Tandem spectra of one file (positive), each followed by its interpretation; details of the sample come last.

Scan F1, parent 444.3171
strong (>30%): 89.0598 [C4H9O2+] 133.0862 [C6H13O3+]
medium (5-30%): 59.0498 [C3H7O+] 87.0442 [C4H7O2+] 99.8928 146.1537 177.1121 [C8H17O4+] 214.2455 234.7993 362.2893 [C19H40NO5+ (CH6O4 lost)]
weak (<5%): 69.0450 94.0569 252.8013
ID: Likely formula C20H42O9 ([M+NH4]+, ion C20H46NO9+). Likely class: Organooxygen compounds. Confidence 0.96. Observed at 3.5 min.
Chance of each structure for C20H42O9 [M+NH4]+: CC(O)COC(C)COC(C)COC(C)COCCOCCOCCOCCO (in silico), p=0.12; CC(CO)OCC(C)OCC(C)OCC(C)OCCOCCOCCOCCO (in silico), p=0.09; something else, p=0.79

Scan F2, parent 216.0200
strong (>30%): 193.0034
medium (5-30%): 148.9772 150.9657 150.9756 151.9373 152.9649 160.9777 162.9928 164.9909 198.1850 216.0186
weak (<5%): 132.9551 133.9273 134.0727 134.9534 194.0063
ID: Unassigned. Observed at 3.5 min.

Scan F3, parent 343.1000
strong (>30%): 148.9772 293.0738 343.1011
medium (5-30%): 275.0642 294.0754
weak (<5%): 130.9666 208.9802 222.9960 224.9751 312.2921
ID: No annotation. Observed at 3.6 min.

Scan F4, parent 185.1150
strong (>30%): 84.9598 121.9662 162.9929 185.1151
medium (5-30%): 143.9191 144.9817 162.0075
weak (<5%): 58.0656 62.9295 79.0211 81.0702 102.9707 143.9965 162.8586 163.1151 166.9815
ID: Not annotated. Observed at 3.7 min.

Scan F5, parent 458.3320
strong (>30%): 59.0497 [C3H7O+] 89.0599 [C4H9O2+] 133.0861 [C6H13O3+]
medium (5-30%): 87.0442 [C4H7O2+] 92.0778 117.0910 [C6H13O2+] 118.8382 152.9196 191.1277 [C9H19O4+] 205.1640
ID: Likely formula C21H44O9 ([M+NH4]+, ion C21H48NO9+). Likely class: Organooxygen compounds. Confidence 0.96. Observed at 3.7 min.
Chance of each structure for C21H44O9 [M+NH4]+: CC(CO)OCC(C)OCC(C)OCC(C)OCC(C)OCCOCCOCCO (in silico), p=0.09; CC(O)COC(C)COC(C)COC(C)COC(C)COCCOCCOCCO (in silico), p=0.04; something else, p=0.87

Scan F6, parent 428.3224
strong (>30%): 59.0496 [C3H7O+] 103.0754 [C5H11O2+]
medium (5-30%): 89.0602 [C4H9O2+] 102.1061 117.0908 [C6H13O2+] 161.1177 [C8H17O3+] 194.1728
ID: Likely formula C20H42O8 ([M+NH4]+, ion C20H46NO8+). Likely class: Organooxygen compounds. Confidence 0.96. Observed at 3.9 min.
Chance of each structure for C20H42O8 [M+NH4]+: CC(O)COC(C)COC(C)COC(C)COC(C)COC(C)COCCO (in silico), p=0.13; CC(CO)OCC(C)OCC(C)OCC(C)OCC(C)OCC(C)OCCO (in silico), p=0.04; something else, p=0.83

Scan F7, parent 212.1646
strong (>30%): 69.0702 [C5H9+] 81.0700 [C6H9+] 83.0857 [C6H11+] 130.9581 148.9681 149.1325 [C11H17+ (CH5NO2 lost)] 162.9928 166.1591 [C11H20N+ (CH2O2 lost)] 212.1641 [C12H22NO2+ (precursor)]
medium (5-30%): 55.0547 [C4H7+] 67.0546 [C5H7+] 83.0494 [C5H7O+] 93.0699 [C7H9+] 95.0855 [C7H11+] 97.0647 [C6H9O+] 100.0760 [C5H10NO+] 107.0856 [C8H11+] 111.0806 [C7H11O+] 121.1011 [C9H13+ (C3H9NO2 lost)] 121.9577 145.0428 148.9776 159.1173 [C12H15+ (2 H2O + NH3 lost)] 167.1428 [C11H19O+ (CH3NO lost)] 195.1310
weak (<5%): 57.0705 71.0493 79.0546 85.0650 88.0758 97.0767 97.1011 109.1013 [C8H13+] 166.9792 184.1689 [C11H22NO+ (CO lost)]
ID: Composition C12H22NO2+; not identified further. Confidence 1.00. Observed at 3.9 min.

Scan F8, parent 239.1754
strong (>30%): 239.1754 [C13H23N2O2+ (precursor)]
medium (5-30%): 69.0451 [C3H5N2+]
weak (<5%): 54.8992 84.9595 88.0759 89.0596 104.0764 127.9863 187.9951
ID: Likely formula C13H22N2O2 ([M+H]+, ion C13H23N2O2+). Confidence 0.95. Observed at 3.9 min.
Chance of each structure for C13H22N2O2 [M+H]+: 10-imidazol-1-yldecanoic acid, O=C(O)CCCCCCCCCn1ccnc1, p=0.48; 8-imidazol-1-yl-8-methylnonanoic acid, CC(C)(CCCCCCC(=O)O)n1ccnc1, p=0.05; something else, p=0.47

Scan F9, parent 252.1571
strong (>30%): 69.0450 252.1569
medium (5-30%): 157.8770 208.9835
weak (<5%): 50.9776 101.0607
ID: Unassigned. Observed at 3.9 min.

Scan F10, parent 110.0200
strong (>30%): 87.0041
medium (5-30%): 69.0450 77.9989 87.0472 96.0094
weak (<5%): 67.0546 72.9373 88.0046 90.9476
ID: Unknown. Observed at 4.0 min.

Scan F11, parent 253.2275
strong (>30%): 69.0450 [C3H5N2+] 181.1699 [C11H21N2+ (C4H8O lost)] 253.2274 [C15H29N2O+ (precursor)]
medium (5-30%): 235.2170 [C15H27N2+ (H2O lost)]
weak (<5%): 148.9764 149.1926 159.9169
ID: Composition C15H29N2O+; not identified further. Confidence 0.94. Observed at 4.2 min.

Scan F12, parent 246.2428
strong (>30%): 74.0603 [C3H8NO+] 228.2323 [C14H30NO+ (H2O lost)] 246.2433 [C14H32NO2+ (precursor)]
medium (5-30%): 55.0547 [C4H7+] 62.0604 [C2H8NO+] 69.0702 [C5H9+] 83.0856 [C6H11+] 83.9280 88.0758 [C4H10NO+] 97.1013 [C7H13+] 136.9186 173.0056 179.1545 181.9856 185.1538 223.0348
ID: Likely formula C14H31NO2 ([M+H]+, ion C14H32NO2+). Likely class: Organonitrogen compounds. Confidence 0.92. Observed at 4.2 min.
Chance of each structure for C14H31NO2 [M+H]+: 2-(2-hydroxyethylamino)dodecan-1-ol, CCCCCCCCCCC(CO)NCCO, p=0.34; 1-(2-hydroxyethylamino)dodecan-2-ol, CCCCCCCCCCC(O)CNCCO, p=0.09; something else, p=0.57

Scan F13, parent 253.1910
strong (>30%): 69.0450 [C3H5N2+] 253.1911 [C14H25N2O2+ (precursor)]
medium (5-30%): 181.1701 [C11H21N2+ (C3H4O2 lost)]
weak (<5%): 69.0700
ID: Tentative composition C14H25N2O2+. Confidence 0.83. Observed at 4.2 min.
Chance of each structure for C14H24N2O2 [M+H]+: 11-imidazol-1-ylundecanoic acid, O=C(O)CCCCCCCCCCn1ccnc1, p=0.11; something else, p=0.89

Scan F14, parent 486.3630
strong (>30%): 59.0496 [C3H7O+]
medium (5-30%): 73.0288 [C3H5O2+] 94.8792 101.0597 [C5H9O2+] 103.0753 [C5H11O2+] 117.0909 [C6H13O2+] 161.1181 [C8H17O3+] 175.1326 [C9H19O3+] 384.3642 419.1266
ID: Likely formula C23H48O9 ([M+NH4]+, ion C23H52NO9+). Likely class: Organooxygen compounds. Confidence 0.96. Observed at 4.2 min.
Chance of each structure for C23H48O9 [M+NH4]+: CC(O)COC(C)COC(C)COC(C)COC(C)COC(C)COC(C)COCCO (in silico), p=0.09; CC(CO)OCC(C)OCC(C)OCC(C)OCC(C)OCC(C)OCC(C)OCCO (in silico), p=0.03; something else, p=0.88

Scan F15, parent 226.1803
strong (>30%): 81.0700 [C6H9+] 83.0856 [C6H11+] 95.0855 [C7H11+] 163.1481 [C12H19+ (CH5NO2 lost)] 180.1746 [C12H22N+ (CH2O2 lost)] 226.1800 [C13H24NO2+ (precursor)]
medium (5-30%): 55.0547 [C4H7+] 57.0703 [C4H9+] 67.0546 [C5H7+] 69.0702 [C5H9+] 71.0858 [C5H11+] 79.0545 [C6H7+] 86.0599 93.0700 [C7H9+] 96.0809 [C6H10N+] 97.0648 [C6H9O+] 97.1012 [C7H13+] 100.0758 [C5H10NO+] 107.0855 [C8H11+] 109.1014 [C8H13+] 110.0965 [C7H12N+] 111.0809 [C7H11O+] 114.0913 [C6H12NO+] 121.1012 [C9H13+] 123.1169 [C9H15+] 124.1120 [C8H14N+] 125.0958 [C8H13O+] 131.0854 135.1166 [C10H15+ (C3H9NO2 lost)] 138.1276 [C9H16N+ (C4H8O2 lost)] 173.1326 181.1582 [C12H21O+ (CH3NO lost)] 181.1776 190.1590 198.1855 208.1695
ID: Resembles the [M+H-H2O]+ spectrum of FA 13:1;O2 (m/z 227.1642); the precursor differs by +HN -O. (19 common, 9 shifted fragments) That gives C13H24NO2+. Most simply O replaced by NH (such as acid to amide), position undetermined. The formula is firmer than the structure. Observed at 4.3 min.

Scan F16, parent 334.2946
strong (>30%): 228.2321 [C14H30NO+] 334.2950 [C18H40NO4+ (precursor)]
medium (5-30%): 88.0757 [C4H10NO+] 102.0914 [C5H12NO+] 316.2866
weak (<5%): 57.0703 69.0449 70.0653 [C4H8N+] 123.9875 194.2238 229.2343 294.1881
ID: Likely formula C18H39NO4 ([M+H]+, ion C18H40NO4+). Likely class: Organonitrogen compounds. Confidence 0.96. Observed at 4.4 min.
Chance of each structure for C18H39NO4 [M+H]+: CCCCCCCCCCN(CCO)CCOCCOCCO (in silico), p=0.17; something else, p=0.83

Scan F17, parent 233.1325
strong (>30%): 91.0542 [C7H7+] 233.1324 [C18H17+ (precursor)]
medium (5-30%): 105.0698 [C8H9+] 117.0698 [C9H9+] 155.0854 [C12H11+ (C6H6 lost)] 191.0853 [C15H11+ (C3H6 lost)] 204.0931 [C16H12+•] 205.1011 [C16H13+ (C2H4 lost)] 218.1090 [C17H14+•]
weak (<5%): 92.0575 106.0733 129.0698 [C10H9+] 141.0696 178.0777 179.0852 187.8827 192.0912 203.0849 [C16H11+ (C2H6 lost)] 219.1125
ID: Composition C18H17+; not identified further. Confidence 1.00. Observed at 4.4 min.

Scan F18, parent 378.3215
strong (>30%): 228.2324 [C14H30NO+] 378.3209 [C20H44NO5+ (precursor)]
medium (5-30%): 69.0451 88.0756 [C4H10NO+] 102.0913 [C5H12NO+] 229.2353 360.3111 [C20H42NO4+ (H2O lost)]
weak (<5%): 63.9379 70.0655 [C4H8N+] 85.1011 129.0884 130.1381 264.1732 326.3127 332.1272
ID: Composition C20H44NO5+; not identified further. Confidence 0.90. Observed at 4.5 min.

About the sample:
Acquired on: Q Exactive
Preparation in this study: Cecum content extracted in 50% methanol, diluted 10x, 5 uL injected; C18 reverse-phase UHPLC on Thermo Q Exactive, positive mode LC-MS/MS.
Sample metadata: run type: standard; material: standard mix; method: C18 reverse phase, positive mode, Q Exactive
Data set: CMI - SEED - Cecum Metabolomics
